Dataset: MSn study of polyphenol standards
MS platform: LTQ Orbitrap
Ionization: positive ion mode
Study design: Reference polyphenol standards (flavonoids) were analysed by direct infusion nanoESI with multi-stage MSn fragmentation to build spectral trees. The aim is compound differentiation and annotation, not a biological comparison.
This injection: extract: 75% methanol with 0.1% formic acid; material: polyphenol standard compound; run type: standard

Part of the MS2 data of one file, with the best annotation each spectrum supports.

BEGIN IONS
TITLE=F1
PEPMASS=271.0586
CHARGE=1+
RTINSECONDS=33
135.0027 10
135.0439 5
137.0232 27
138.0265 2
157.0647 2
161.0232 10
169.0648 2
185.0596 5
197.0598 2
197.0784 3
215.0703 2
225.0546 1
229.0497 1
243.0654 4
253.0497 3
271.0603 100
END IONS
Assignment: Composition C15H11O5+; not identified further. Class: Flavonoids. Confidence 1.00.
Peak formulas, by exact mass: 135.0439: C8H7O2+ | 137.0232: C7H5O3+ | 157.0647: C11H9O+ | 161.0232: C9H5O3+ | 169.0648: C12H9O+ | 185.0596: C12H9O2+ | 197.0598: C13H9O2+ | 215.0703: C13H11O3+ | 225.0546: C14H9O3+ | 229.0497: C13H9O4+ | 243.0654: C14H11O4+ | 253.0497: C15H9O4+ | 271.0603: C15H11O5+ (precursor)

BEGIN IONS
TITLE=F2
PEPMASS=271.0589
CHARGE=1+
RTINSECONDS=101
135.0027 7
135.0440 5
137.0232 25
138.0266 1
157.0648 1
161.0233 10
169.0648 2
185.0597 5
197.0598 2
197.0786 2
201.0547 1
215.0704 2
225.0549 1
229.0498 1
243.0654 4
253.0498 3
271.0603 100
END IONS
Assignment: Composition C15H11O5+; not identified further. Class: Flavonoids. Confidence 1.00.
Peak formulas, by exact mass: 135.0440: C8H7O2+ | 137.0232: C7H5O3+ | 157.0648: C11H9O+ | 161.0233: C9H5O3+ | 169.0648: C12H9O+ | 185.0597: C12H9O2+ | 197.0598: C13H9O2+ | 201.0547: C12H9O3+ | 215.0704: C13H11O3+ | 225.0549: C14H9O3+ | 229.0498: C13H9O4+ | 243.0654: C14H11O4+ | 253.0498: C15H9O4+ | 271.0603: C15H11O5+ (precursor)

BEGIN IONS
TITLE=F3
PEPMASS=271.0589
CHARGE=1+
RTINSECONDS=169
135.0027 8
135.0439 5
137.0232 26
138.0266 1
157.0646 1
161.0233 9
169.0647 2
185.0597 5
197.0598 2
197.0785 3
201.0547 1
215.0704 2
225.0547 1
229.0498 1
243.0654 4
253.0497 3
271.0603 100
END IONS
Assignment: Composition C15H11O5+; not identified further. Class: Flavonoids. Confidence 1.00.
Peak formulas, by exact mass: 135.0439: C8H7O2+ | 137.0232: C7H5O3+ | 157.0646: C11H9O+ | 161.0233: C9H5O3+ | 169.0647: C12H9O+ | 185.0597: C12H9O2+ | 197.0598: C13H9O2+ | 201.0547: C12H9O3+ | 215.0704: C13H11O3+ | 225.0547: C14H9O3+ | 229.0498: C13H9O4+ | 243.0654: C14H11O4+ | 253.0497: C15H9O4+ | 271.0603: C15H11O5+ (precursor)

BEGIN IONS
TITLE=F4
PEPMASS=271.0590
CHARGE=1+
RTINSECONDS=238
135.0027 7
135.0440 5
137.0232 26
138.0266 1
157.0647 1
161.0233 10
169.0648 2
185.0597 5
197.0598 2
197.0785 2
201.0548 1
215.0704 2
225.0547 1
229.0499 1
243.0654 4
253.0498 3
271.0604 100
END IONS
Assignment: Composition C15H11O5+; not identified further. Class: Flavonoids. Confidence 1.00.
Peak formulas, by exact mass: 135.0440: C8H7O2+ | 137.0232: C7H5O3+ | 157.0647: C11H9O+ | 161.0233: C9H5O3+ | 169.0648: C12H9O+ | 185.0597: C12H9O2+ | 197.0598: C13H9O2+ | 201.0548: C12H9O3+ | 215.0704: C13H11O3+ | 225.0547: C14H9O3+ | 229.0499: C13H9O4+ | 243.0654: C14H11O4+ | 253.0498: C15H9O4+ | 271.0604: C15H11O5+ (precursor)

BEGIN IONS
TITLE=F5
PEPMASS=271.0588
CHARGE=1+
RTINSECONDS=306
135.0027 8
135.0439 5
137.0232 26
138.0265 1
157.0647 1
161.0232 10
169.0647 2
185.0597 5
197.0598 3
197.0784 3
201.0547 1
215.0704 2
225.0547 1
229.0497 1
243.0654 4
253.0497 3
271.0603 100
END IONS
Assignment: Composition C15H11O5+; not identified further. Confidence 1.00.
Peak formulas, by exact mass: 135.0439: C8H7O2+ | 137.0232: C7H5O3+ | 157.0647: C11H9O+ | 161.0232: C9H5O3+ | 169.0647: C12H9O+ | 185.0597: C12H9O2+ | 197.0598: C13H9O2+ | 201.0547: C12H9O3+ | 215.0704: C13H11O3+ | 225.0547: C14H9O3+ | 229.0497: C13H9O4+ | 243.0654: C14H11O4+ | 253.0497: C15H9O4+ | 271.0603: C15H11O5+ (precursor)

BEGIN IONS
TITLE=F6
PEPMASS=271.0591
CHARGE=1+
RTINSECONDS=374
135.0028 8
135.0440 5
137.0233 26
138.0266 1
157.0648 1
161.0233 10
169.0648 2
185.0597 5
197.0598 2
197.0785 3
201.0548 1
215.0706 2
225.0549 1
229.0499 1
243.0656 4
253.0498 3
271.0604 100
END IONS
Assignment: Composition C15H11O5+; not identified further. Class: Flavonoids. Confidence 1.00.
Peak formulas, by exact mass: 135.0440: C8H7O2+ | 137.0233: C7H5O3+ | 157.0648: C11H9O+ | 161.0233: C9H5O3+ | 169.0648: C12H9O+ | 185.0597: C12H9O2+ | 197.0598: C13H9O2+ | 201.0548: C12H9O3+ | 215.0706: C13H11O3+ | 225.0549: C14H9O3+ | 229.0499: C13H9O4+ | 243.0656: C14H11O4+ | 253.0498: C15H9O4+ | 271.0604: C15H11O5+ (precursor)

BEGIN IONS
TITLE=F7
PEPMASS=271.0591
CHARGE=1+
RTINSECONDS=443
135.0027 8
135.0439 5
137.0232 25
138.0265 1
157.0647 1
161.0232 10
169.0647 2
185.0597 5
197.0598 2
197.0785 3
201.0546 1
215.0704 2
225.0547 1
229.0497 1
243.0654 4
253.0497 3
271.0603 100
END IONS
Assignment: Composition C15H11O5+; not identified further. Class: Flavonoids. Confidence 1.00.
Peak formulas, by exact mass: 135.0439: C8H7O2+ | 137.0232: C7H5O3+ | 157.0647: C11H9O+ | 161.0232: C9H5O3+ | 169.0647: C12H9O+ | 185.0597: C12H9O2+ | 197.0598: C13H9O2+ | 201.0546: C12H9O3+ | 215.0704: C13H11O3+ | 225.0547: C14H9O3+ | 229.0497: C13H9O4+ | 243.0654: C14H11O4+ | 253.0497: C15H9O4+ | 271.0603: C15H11O5+ (precursor)

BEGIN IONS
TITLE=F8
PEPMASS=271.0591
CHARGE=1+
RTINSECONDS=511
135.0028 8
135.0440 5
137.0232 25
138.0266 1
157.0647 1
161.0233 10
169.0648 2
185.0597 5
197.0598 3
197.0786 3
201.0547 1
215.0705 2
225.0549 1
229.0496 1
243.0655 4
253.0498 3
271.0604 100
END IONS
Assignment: Composition C15H11O5+; not identified further. Class: Flavonoids. Confidence 1.00.
Peak formulas, by exact mass: 135.0440: C8H7O2+ | 137.0232: C7H5O3+ | 157.0647: C11H9O+ | 161.0233: C9H5O3+ | 169.0648: C12H9O+ | 185.0597: C12H9O2+ | 197.0598: C13H9O2+ | 201.0547: C12H9O3+ | 215.0705: C13H11O3+ | 225.0549: C14H9O3+ | 229.0496: C13H9O4+ | 243.0655: C14H11O4+ | 253.0498: C15H9O4+ | 271.0604: C15H11O5+ (precursor)

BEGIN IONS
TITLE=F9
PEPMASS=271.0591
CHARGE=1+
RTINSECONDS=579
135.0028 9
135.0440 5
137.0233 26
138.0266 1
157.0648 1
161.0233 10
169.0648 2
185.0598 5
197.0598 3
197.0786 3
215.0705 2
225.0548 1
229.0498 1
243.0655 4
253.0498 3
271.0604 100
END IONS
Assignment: Composition C15H11O5+; not identified further. Confidence 1.00.
Peak formulas, by exact mass: 135.0440: C8H7O2+ | 137.0233: C7H5O3+ | 157.0648: C11H9O+ | 161.0233: C9H5O3+ | 169.0648: C12H9O+ | 185.0598: C12H9O2+ | 197.0598: C13H9O2+ | 215.0705: C13H11O3+ | 225.0548: C14H9O3+ | 229.0498: C13H9O4+ | 243.0655: C14H11O4+ | 253.0498: C15H9O4+ | 271.0604: C15H11O5+ (precursor)

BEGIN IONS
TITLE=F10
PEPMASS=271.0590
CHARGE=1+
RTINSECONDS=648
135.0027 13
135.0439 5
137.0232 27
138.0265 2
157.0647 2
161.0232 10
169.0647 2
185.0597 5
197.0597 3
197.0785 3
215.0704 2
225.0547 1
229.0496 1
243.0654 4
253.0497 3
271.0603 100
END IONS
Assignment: Composition C15H11O5+; not identified further. Confidence 1.00.
Peak formulas, by exact mass: 135.0439: C8H7O2+ | 137.0232: C7H5O3+ | 157.0647: C11H9O+ | 161.0232: C9H5O3+ | 169.0647: C12H9O+ | 185.0597: C12H9O2+ | 197.0597: C13H9O2+ | 215.0704: C13H11O3+ | 225.0547: C14H9O3+ | 229.0496: C13H9O4+ | 243.0654: C14H11O4+ | 253.0497: C15H9O4+ | 271.0603: C15H11O5+ (precursor)

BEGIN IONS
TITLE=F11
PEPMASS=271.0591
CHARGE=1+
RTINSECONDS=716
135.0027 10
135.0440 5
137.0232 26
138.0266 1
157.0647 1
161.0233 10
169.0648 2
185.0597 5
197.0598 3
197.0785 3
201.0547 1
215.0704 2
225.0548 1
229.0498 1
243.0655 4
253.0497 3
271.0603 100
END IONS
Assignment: Composition C15H11O5+; not identified further. Class: Flavonoids. Confidence 1.00.
Peak formulas, by exact mass: 135.0440: C8H7O2+ | 137.0232: C7H5O3+ | 157.0647: C11H9O+ | 161.0233: C9H5O3+ | 169.0648: C12H9O+ | 185.0597: C12H9O2+ | 197.0598: C13H9O2+ | 201.0547: C12H9O3+ | 215.0704: C13H11O3+ | 225.0548: C14H9O3+ | 229.0498: C13H9O4+ | 243.0655: C14H11O4+ | 253.0497: C15H9O4+ | 271.0603: C15H11O5+ (precursor)

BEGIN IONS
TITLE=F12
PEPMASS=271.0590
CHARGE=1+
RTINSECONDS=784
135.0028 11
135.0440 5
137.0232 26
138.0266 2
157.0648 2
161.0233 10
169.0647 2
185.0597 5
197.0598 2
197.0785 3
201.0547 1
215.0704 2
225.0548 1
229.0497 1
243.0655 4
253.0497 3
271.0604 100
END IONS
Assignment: Composition C15H11O5+; not identified further. Confidence 1.00.
Peak formulas, by exact mass: 135.0440: C8H7O2+ | 137.0232: C7H5O3+ | 157.0648: C11H9O+ | 161.0233: C9H5O3+ | 169.0647: C12H9O+ | 185.0597: C12H9O2+ | 197.0598: C13H9O2+ | 201.0547: C12H9O3+ | 215.0704: C13H11O3+ | 225.0548: C14H9O3+ | 229.0497: C13H9O4+ | 243.0655: C14H11O4+ | 253.0497: C15H9O4+ | 271.0604: C15H11O5+ (precursor)

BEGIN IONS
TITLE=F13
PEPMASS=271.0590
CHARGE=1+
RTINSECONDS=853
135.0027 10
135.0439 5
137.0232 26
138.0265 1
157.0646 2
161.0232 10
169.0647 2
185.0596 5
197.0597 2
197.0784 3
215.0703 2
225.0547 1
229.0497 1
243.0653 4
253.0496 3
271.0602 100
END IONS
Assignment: Composition C15H11O5+; not identified further. Class: Flavonoids. Confidence 1.00.
Peak formulas, by exact mass: 135.0439: C8H7O2+ | 137.0232: C7H5O3+ | 157.0646: C11H9O+ | 161.0232: C9H5O3+ | 169.0647: C12H9O+ | 185.0596: C12H9O2+ | 197.0597: C13H9O2+ | 215.0703: C13H11O3+ | 225.0547: C14H9O3+ | 229.0497: C13H9O4+ | 243.0653: C14H11O4+ | 253.0496: C15H9O4+ | 271.0602: C15H11O5+ (precursor)
